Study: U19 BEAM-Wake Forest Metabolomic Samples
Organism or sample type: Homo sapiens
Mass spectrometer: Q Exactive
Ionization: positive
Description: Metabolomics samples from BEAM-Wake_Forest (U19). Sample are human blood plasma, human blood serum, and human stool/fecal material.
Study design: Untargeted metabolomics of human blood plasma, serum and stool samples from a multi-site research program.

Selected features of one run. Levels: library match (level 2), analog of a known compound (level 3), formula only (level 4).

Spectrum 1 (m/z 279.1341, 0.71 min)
116.0708   100 <C5H10NO2+>;
136.0761   94 <C8H10NO+>;
279.1338   43 <precursor>;
120.0810   21 <C8H10N+>;
234.1126   16 <C13H16NO3+ (loss of CH3NO)>;
70.0655   16 <C4H8N+>;
261.1234   14;
101.0598   12;
262.1071   11 <C14H16NO4+ (loss of NH3)>;
176.0711   8 <C10H10NO2+>;
137.0794   8;
117.0741   7;
130.0654   6 <C9H8N+>;
262.1283   6;
55.0547   5;
119.0494   5 <C8H7O+>;
84.0808   5 <C5H10N+>;
91.0542   5 <C7H7+>;
262.0921   5;
114.0549   4 <C5H8NO2+>;
95.0493   4;
147.0442   4 <C9H7O2+>;
83.0492   4;
72.0810   4 <C4H10N+>;
132.0810   4 <C9H10N+>;
81.0700   4;
222.0760   4;
180.0655   4
-> Level 3: C14H18N2O4 | [M+H]+ | tyrosyl-proline or isomer | NC(Cc1ccc(O)cc1)C(=O)N1CCCC1C(=O)O. Compound class: Organic acids and derivatives > Carboxylic acids and derivatives.

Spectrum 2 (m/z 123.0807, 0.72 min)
123.0807   100 <precursor>;
95.0856   74 <C7H11+ (loss of CO)>;
67.0546   56 <C5H7+ (loss of C3H4O)>;
79.0544   50 <C6H7+ (loss of C2H4O)>;
105.0700   50 <C8H9+ (loss of H2O)>;
81.0700   36 <C6H9+ (loss of C2H2O)>;
95.0492   36 <C6H7O+ (loss of C2H4)>;
96.0808   33;
107.0730   26;
96.0444   23;
94.0652   20;
79.0181   19 <C5H3O+ (loss of C3H8)>;
82.0653   17;
80.0497   17;
112.0394   15;
70.0129   13;
97.0650   10 <C6H9O+ (loss of C2H2)>;
106.0734   9;
100.0243   8;
93.0699   8 <C7H9+ (loss of CH2O)>;
55.0184   8 <C3H3O+ (loss of C5H8)>;
81.0575   7;
69.0702   7 <C5H9+ (loss of C3H2O)>;
81.0337   7 <C5H5O+ (loss of C3H6)>;
69.0339   6 <C4H5O+ (loss of C4H6)>;
96.0889   6;
56.9653   5;
68.0498   5
-> Composition C8H11O+; not identified further. Estimated probability 1.00.

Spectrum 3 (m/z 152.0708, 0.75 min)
152.0708   100 <precursor>;
110.0602   87 <C6H8NO+ (loss of C2H2O)>;
111.0806   13;
59.0496   13 <C3H7O+ (loss of C5H3NO)>;
73.0651   7;
95.0492   7 <C6H7O+ (loss of C2H3NO)>;
89.0598   6;
111.0636   6;
128.0196   6;
109.0650   4 <C7H9O+ (loss of HNCO)>;
93.0700   4 <C7H9+ (loss of CHNO2)>;
130.0172   3;
100.0243   3;
107.0856   3;
111.0443   3;
79.0545   3;
129.0201   3;
134.0604   3;
107.0493   3;
135.1018   2;
135.0808   2;
55.0183   2;
81.0700   2
-> Composition C8H10NO2+; not identified further. Estimated probability 1.00.

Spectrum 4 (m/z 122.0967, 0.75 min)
122.0966   100 <precursor>;
105.0700   10 <C8H9+ (loss of NH3)>;
107.0731   10 <C7H9N+•>;
94.0652   8 <C6H8N+ (loss of C2H4)>;
95.0856   6 <C7H11+ (loss of HCN)>;
67.0546   5 <C5H7+ (loss of C3H5N)>;
79.0544   4 <C6H7+ (loss of C2H5N)>;
95.0492   4;
81.0701   3 <C6H9+ (loss of C2H3N)>;
79.0181   3;
82.0653   2 <C5H8N+ (loss of C3H4)>;
93.0700   2 <C7H9+ (loss of CH3N)>;
70.0129   2;
80.0497   2 <C5H6N+ (loss of C3H6)>;
81.0575   2;
106.0732   1;
100.0245   1;
88.0232   1;
106.0653   1 <C7H8N+ (loss of CH4)>;
108.0764   1;
56.9653   1;
96.0444   1;
112.0395   1;
55.0548   1 <C4H7+ (loss of C4H5N)>
-> Composition C8H12N+; not identified further. Estimated probability 0.99.

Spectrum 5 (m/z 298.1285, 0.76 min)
280.1180   100 <C14H18NO5+ (loss of H2O)>;
234.1125   81 <C13H16NO3+ (loss of CH2O2 + H2O)>;
280.1656   71;
120.0810   47 <C8H10N+>;
262.1073   42 <C14H16NO4+ (loss of 2 H2O)>;
87.0441   22 <C4H7O2+>;
125.0713   20;
131.0580   19;
132.0811   17 <C9H10N+>;
81.0449   17;
89.0598   16 <C4H9O2+>;
166.0864   15 <C9H12NO2+>;
281.1225   15;
142.0978   15;
107.0605   14;
124.0873   13;
252.1230   13 <C13H18NO4+ (loss of CH2O2)>;
233.1401   12;
198.0918   10 <C13H12NO+>;
235.1163   10;
215.0002   10;
262.1552   10;
87.0314   9;
178.0866   9 <C10H12NO2+>;
264.0869   9 <C13H14NO5+ (loss of CH6O)>;
281.1686   9;
222.0763   9 <C11H12NO4+ (loss of C3H8O2)>;
144.0808   8 <C10H10N+>
-> C14H20NO6+; most likely C14H19NO6 as [M+H]+. No structure assigned. Estimated probability 0.92.
Structure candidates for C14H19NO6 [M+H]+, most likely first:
  O=C(O)C(Cc1ccccc1)NCC1(O)OCC(O)C1O 0.08
  O=C(O)C(Cc1ccccc1)NCC(=O)C(O)C(O)CO 0.06
  other 0.86

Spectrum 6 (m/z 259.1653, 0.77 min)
259.1653   100 <precursor>;
101.0598   29 <C5H9O2+>;
86.0965   14 <C5H12N+>;
132.1022   11 <C6H14NO2+>;
101.0710   10 <C4H9N2O+>;
198.1130   7 <C10H16NO3+ (loss of C2H7NO)>;
129.0661   5 <C5H9N2O2+>;
55.0547   5 <C4H7+>;
74.0967   4 <C4H12N+>;
197.1290   4 <C10H17N2O2+ (loss of C2H6O2)>;
83.0493   4 <C5H7O+>;
214.1442   3 <C11H20NO3+ (loss of CH3NO)>;
216.1228   3 <C10H18NO4+ (loss of C2H5N)>;
170.1180   3 <C9H16NO2+ (loss of C3H7NO2)>;
100.0758   3 <C5H10NO+>;
95.0491   3 <C6H7O+>;
84.0809   3 <C5H10N+>;
99.0441   3 <C5H7O2+>;
84.0446   3 <C4H6NO+>;
70.0654   2 <C4H8N+>;
207.1020   2;
121.0652   2 <C8H9O+>;
228.1596   2;
125.0599   2 <C7H9O2+>;
243.1340   2 <C11H19N2O4+ (loss of CH4)>;
233.0921   2;
102.0631   2;
242.1748   2
-> Composition C12H23N2O4+; not identified further. Class: Carboxylic acids and derivatives. Estimated probability 0.99.

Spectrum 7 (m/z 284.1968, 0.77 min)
266.1863   100 <C14H24N3O2+ (loss of H2O)>;
284.1969   73 <precursor>;
142.0978   39 <C6H12N3O+>;
124.0872   38 <C6H10N3+>;
125.0712   29 <C6H9N2O+>;
248.1760   24 <C14H22N3O+ (loss of 2 H2O)>;
107.0605   23 <C6H7N2+>;
81.0449   20 <C4H5N2+>;
249.0871   17;
267.1899   16;
183.1132   12 <C9H15N2O2+>;
89.0597   12;
188.0710   10;
84.0808   8 <C5H10N+>;
101.0598   7 <C5H9O2+>;
133.0860   7;
203.0823   7;
83.0605   6 <C4H7N2+>;
55.0547   6 <C4H7+>;
95.0604   6 <C5H7N2+>;
142.1228   5 <C8H16NO+>;
267.1341   5;
194.0817   4;
239.1488   4;
250.0710   4;
57.0704   4 <C4H9+>;
87.0440   4 <C4H7O2+>;
267.0975   4
-> C14H26N3O3+; most likely C14H25N3O3 as [M+H]+. No structure assigned. Estimated probability 0.78.

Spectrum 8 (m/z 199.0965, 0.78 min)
139.0757   100 <C8H11O2+ (loss of C2H4O2)>;
123.0443   97 <C7H7O2+ (loss of C3H8O2)>;
95.0492   91 <C6H7O+>;
135.0807   68 <C9H11O+ (loss of CH2O2 + H2O)>;
99.0441   65 <C5H7O2+>;
182.0452   53;
163.0753   46 <C10H11O2+ (loss of 2 H2O)>;
93.0699   38 <C7H9+>;
181.0861   37 <C10H13O3+ (loss of H2O)>;
153.0912   36 <C9H13O2+ (loss of CH2O2)>;
109.0650   34 <C7H9O+ (loss of C3H6O3)>;
111.0806   33 <C7H11O+ (loss of C3H4O3)>;
111.0442   29 <C6H7O2+ (loss of C4H8O2)>;
199.0960   28 <precursor>;
71.0494   27 <C4H7O+>;
85.0285   27 <C4H5O2+>;
121.0650   25 <C8H9O+ (loss of C2H6O3)>;
99.0805   25 <C6H11O+>;
128.9510   23;
155.0704   21 <C8H11O3+ (loss of C2H4O)>;
97.0649   20 <C6H9O+>;
125.0600   18 <C7H9O2+ (loss of C3H6O2)>;
107.0856   15 <C8H11+ (loss of C2H4O4)>;
127.0393   14 <C6H7O3+ (loss of C4H8O)>;
127.0756   14 <C7H11O2+ (loss of C3H4O2)>;
141.0549   14 <C7H9O3+ (loss of C3H6O)>;
183.1020   13;
154.0864   13
-> Level 4: C10H15O4+.
